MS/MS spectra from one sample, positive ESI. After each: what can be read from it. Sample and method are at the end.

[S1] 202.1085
161.082:999[C8H9N4+] 202.108:319[C10H12N5+ precursor] 120.056:187[C6H6N3+] 179.093:112 162.087:103 134.071:96[C7H8N3+] 175.097:71[C9H11N4+] 135.066:69[C6H7N4+] 93.045:62[C5H5N2+] 121.064:56 136.087:55[C7H10N3+] 163.097:52[C8H11N4+] 95.061:52[C5H7N2+] 122.072:48[C6H8N3+]
-> The ion is C10H12N5+. RT 10.7 min.

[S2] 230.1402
230.140:999[C12H16N5+ precursor] 148.089:176[C8H10N3+] 189.113:118[C10H13N4+] 184.889:83 149.073:45 107.061:43[C6H7N2+] 124.087:33[C6H10N3+] 110.073:32[C5H8N3+] 190.099:30 149.084:30[C7H9N4+] 172.087:29[C10H10N3+] 188.108:25 188.095:24[C9H10N5+] 187.100:22[C10H11N4+]
-> The ion is C12H16N5+. RT 10.8 min.

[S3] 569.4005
569.400:999[C30H58NaO8+ precursor] 103.076:144[C5H11O2+] 453.308:31 147.103:29[C7H15O3+] 89.060:26 95.017:19 133.086:16 147.049:15 454.311:13 409.317:12[C21H45O7+] 91.058:11 225.043:11 287.151:8[C14H23O6+] 87.046:8[C4H7O2+]
-> Likely formula C30H58O8 ([M+Na]+, ion C30H58NaO8+). Another ion of the same compound would help confirm this. RT 8.3 min.

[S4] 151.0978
111.079:999 151.098:955[C7H11N4+ precursor] 110.072:729[C5H8N3+] 112.088:293[C5H10N3+] 109.076:221[C6H9N2+] 124.087:213[C6H10N3+] 111.091:178[C6H11N2+] 134.071:143[C7H8N3+] 83.061:141[C4H7N2+] 95.061:110[C5H7N2+] 97.076:101[C5H9N2+] 136.087:98 122.071:87[C6H8N3+] 85.077:67[C4H9N2+]
-> The ion is C7H11N4+. RT 10.4 min.

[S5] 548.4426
431.326:999[C26H43N2O3+] 432.329:361 167.081:181[C8H11N2O2+] 149.071:155[C8H9N2O+] 413.316:141 83.086:134[C6H11+] 513.405:64[C32H53N2O3+] 175.050:62[C9H7N2O2+] 414.319:53 433.333:37 103.076:37 97.102:33 514.408:31 309.278:28
-> Likely formula C32H54N2O4 ([M+NH4]+, ion C32H58N3O4+). RT 8.3 min.

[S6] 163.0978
163.098:999[C8H11N4+ precursor] 122.071:811[C6H8N3+] 136.087:363[C7H10N3+] 81.045:348[C4H5N2+] 123.079:316 82.053:285 95.061:153[C5H7N2+] 140.082:120 97.076:115[C5H9N2+] 83.061:111[C4H7N2+] 121.076:99[C7H9N2+] 124.087:86[C6H10N3+] 148.087:73 146.071:73[C8H8N3+]
-> The ion is C8H11N4+. RT 10.6 min.

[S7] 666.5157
309.278:999[C20H37O2+] 103.076:503[C5H11O2+] 310.282:233 355.069:182 147.101:124[C7H15O3+] 91.058:114 285.009:102 356.070:83 89.060:69 666.516:47[C35H72NO10+ precursor] 357.067:39 133.086:39 147.047:37 286.009:32
-> Likely formula C35H68O10 ([M+NH4]+, ion C35H72NO10+). RT 8.8 min.
Possible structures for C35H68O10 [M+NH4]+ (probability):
  CCCCCCCCC=CCCCCCCCC(=O)OCCOCCOCCOCCOCCOCCOCCOCCOC (in silico) 0.14
  not listed 0.86

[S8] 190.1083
149.082:999[C7H9N4+] 190.108:460[C9H12N5+ precursor] 148.087:291[C8H10N3+] 110.072:190[C5H8N3+] 107.061:180[C6H7N2+] 150.089:178 173.082:161[C9H9N4+] 122.071:161[C6H8N3+] 124.087:158[C6H10N3+] 80.050:157[C5H6N+] 108.056:149[C5H6N3+] 163.098:125[C8H11N4+] 109.076:113[C6H9N2+] 111.079:107
-> The ion is C9H12N5+. RT 9.9 min.

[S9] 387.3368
123.092:999[C7H11N2+] 387.337:633[C25H43N2O+ precursor] 124.076:102[C7H10NO+] 155.070:99 106.065:85[C7H8N+] 149.071:80[C8H9N2O+] 124.095:77 108.068:49 173.081:32
-> Likely formula C25H42N2O ([M+H]+, ion C25H43N2O+). RT 8.0 min.

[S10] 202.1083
161.082:999[C8H9N4+] 202.109:339[C10H12N5+ precursor] 120.056:176[C6H6N3+] 179.093:117 162.088:112 134.071:97[C7H8N3+] 175.098:84[C9H11N4+] 135.066:67[C6H7N4+] 136.087:67[C7H10N3+] 93.045:62[C5H5N2+] 163.097:57[C8H11N4+] 122.072:56[C6H8N3+] 95.061:48[C5H7N2+] 121.064:48
-> The ion is C10H12N5+. RT 9.7 min.

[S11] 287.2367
287.237:999[C20H31O+ precursor] 135.080:136[C9H11O+] 269.226:98[C20H29+] 95.086:46[C7H11+] 109.101:43[C8H13+] 121.103:34[C9H13+] 119.087:29[C9H11+] 81.070:28[C6H9+] 213.163:27[C16H21+] 123.117:27[C9H15+] 133.103:26 107.087:25[C8H11+] 147.119:25[C11H15+] 135.117:24[C10H15+]
-> The ion is C20H31O+. RT 8.0 min.

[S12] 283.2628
83.086:999[C6H11+] 97.102:883[C7H13+] 95.086:840[C7H11+] 81.070:808[C6H9+] 135.117:784[C10H15+] 121.101:707[C9H13+] 247.242:682[C18H31+] 149.132:633[C11H17+] 109.101:593[C8H13+] 85.102:591[C6H13+] 107.086:542[C8H11+] 163.148:482 97.065:424[C6H9O+] 265.252:418[C18H33O+]
-> The ion is C18H35O2+. RT 7.7 min.

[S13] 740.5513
309.278:999[C20H37O2+] 103.076:274[C5H11O2+] 310.282:246 89.060:212[C4H9O2+] 133.086:134 147.101:49[C7H15O3+] 177.112:38 87.045:28 147.047:27 83.086:26 95.086:25 81.070:22
-> Likely formula C38H74O12 ([M+NH4]+, ion C38H78NO12+). RT 8.2 min.
Possible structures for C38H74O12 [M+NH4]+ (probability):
  CCCCCCCCC=CCCCCCCCC(=O)OCCOCCOCCOCCOCCOCCOCCOCCOCCOCCO (in silico) 0.22
  not listed 0.78

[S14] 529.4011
167.081:999[C8H11N2O2+] 429.310:710[C26H41N2O3+] 149.071:406[C8H9N2O+] 103.076:319[C5H11O2+] 430.315:277 83.086:269[C6H11+] 123.082:169[C8H11O+] 123.093:162[C7H11N2+] 95.086:158[C7H11+] 81.071:134[C6H9+] 385.321:122[C25H41N2O+] 109.103:116[C8H13+] 411.300:107[C26H39N2O2+] 263.241:103
-> Tentative composition C32H53N2O4+. RT 8.2 min.

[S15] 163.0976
163.098:999[C8H11N4+ precursor] 122.071:772[C6H8N3+] 136.087:341[C7H10N3+] 81.045:340[C4H5N2+] 123.079:331 82.053:270 95.061:161[C5H7N2+] 97.076:114[C5H9N2+] 140.082:111 121.076:108[C7H9N2+] 83.061:108[C4H7N2+] 124.087:95[C6H10N3+] 148.086:72 146.071:71[C8H8N3+]
-> The ion is C8H11N4+. RT 9.8 min.

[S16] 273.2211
273.221:999[C19H29O+ precursor] 97.065:102[C6H9O+] 201.164:75[C15H21+] 111.081:69[C7H11O+] 149.096:38[C10H13O+] 163.112:35[C11H15O+] 95.086:26[C7H11+] 123.081:25[C8H11O+] 109.102:25[C8H13+] 177.164:24[C13H21+] 145.101:24[C11H13+] 189.164:24[C14H21+] 255.211:22[C19H27+] 107.086:18[C8H11+]
-> Likely formula C19H28O ([M+H]+, ion C19H29O+). RT 7.9 min.

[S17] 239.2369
95.086:999[C7H11+] 81.070:596[C6H9+] 85.102:553[C6H13+] 109.101:414[C8H13+] 83.086:367[C6H11+] 97.102:193[C7H13+] 123.117:121[C9H15+] 96.090:92 82.075:47 137.133:43[C10H17+] 86.106:42 111.118:35 110.105:35 79.056:34
-> The ion is C16H31O+. RT 8.3 min.

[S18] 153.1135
112.087:999[C5H10N3+] 153.113:691[C7H13N4+ precursor] 111.092:407[C6H11N2+] 111.080:395 110.072:335[C5H8N3+] 136.087:325[C7H10N3+] 95.061:239[C5H7N2+] 85.077:152[C4H9N2+] 109.076:125[C6H9N2+] 97.076:97[C5H9N2+] 114.103:78[C5H12N3+] 83.061:76[C4H7N2+] 113.107:70[C6H13N2+] 113.090:49
-> The ion is C7H13N4+. RT 10.8 min.

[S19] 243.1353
202.109:999[C10H12N5+] 161.082:896[C8H9N4+] 243.136:593[C12H15N6+ precursor] 220.119:545 179.095:240 107.968:187 163.098:185[C8H11N4+] 136.087:170[C7H10N3+] 120.057:148[C6H6N3+] 134.071:147[C7H8N3+] 110.072:141[C5H8N3+] 95.061:135[C5H7N2+] 175.100:127 135.068:124[C6H7N4+]
-> The ion is C12H15N6+. Another ion of the same compound would help confirm this. RT 10.7 min.

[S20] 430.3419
413.315:999[C26H41N2O2+] 149.071:757[C8H9N2O+] 430.343:571[C26H44N3O2+ precursor] 175.050:425[C9H7N2O2+] 414.319:375 387.337:188[C25H43N2O+] 103.077:173[C5H11O2+] 83.086:165[C6H11+] 97.102:141[C7H13+] 245.128:141[C14H17N2O2+] 231.112:136[C13H15N2O2+] 166.097:123[C8H12N3O+] 259.144:120[C15H19N2O2+] 89.061:119
-> The ion is C26H44N3O2+. RT 7.8 min.

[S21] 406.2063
389.180:999[C18H29O9+] 155.070:805 390.191:316 217.110:315 173.083:275 111.045:75[C6H7O2+] 217.091:73 156.075:65 308.813:58 86.010:44
-> The ion is C18H32NO9+. Likely class: Carboxylic acids and derivatives. RT 11.4 min.

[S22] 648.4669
155.070:999 89.060:965 133.086:697 103.076:394[C5H11O2+] 217.107:313[C10H17O5+] 305.247:283[C20H33O2+] 173.081:275[C8H13O4+] 177.112:236 85.102:229[C6H13+] 111.044:209[C6H7O2+] 261.221:203[C18H29O+] 87.045:184[C4H7O2+] 121.065:181[C8H9O+] 165.091:124[C10H13O2+]
-> Likely formula C34H62O10 ([M+NH4]+, ion C34H66NO10+). RT 6.9 min.

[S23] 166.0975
125.082:999 124.087:425[C6H10N3+] 166.097:131[C8H12N3O+ precursor] 83.061:87[C4H7N2+] 109.076:72[C6H9N2+] 150.102:72 148.087:65[C8H10N3+] 122.071:49[C6H8N3+] 107.061:45[C6H7N2+] 111.092:33 123.092:32 97.076:27 126.103:26 98.072:23
-> Level 4: C8H12N3O+. RT 10.8 min.

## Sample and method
Source: Homo sapiens
MS platform: Q Exactive
Preparation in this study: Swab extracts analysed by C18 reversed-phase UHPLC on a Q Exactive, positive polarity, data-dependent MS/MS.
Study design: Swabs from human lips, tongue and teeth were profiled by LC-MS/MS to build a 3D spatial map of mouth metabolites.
Material: mouth swab
Method: C18 RP-UHPLC, Q Exactive, positive mode
Dataset: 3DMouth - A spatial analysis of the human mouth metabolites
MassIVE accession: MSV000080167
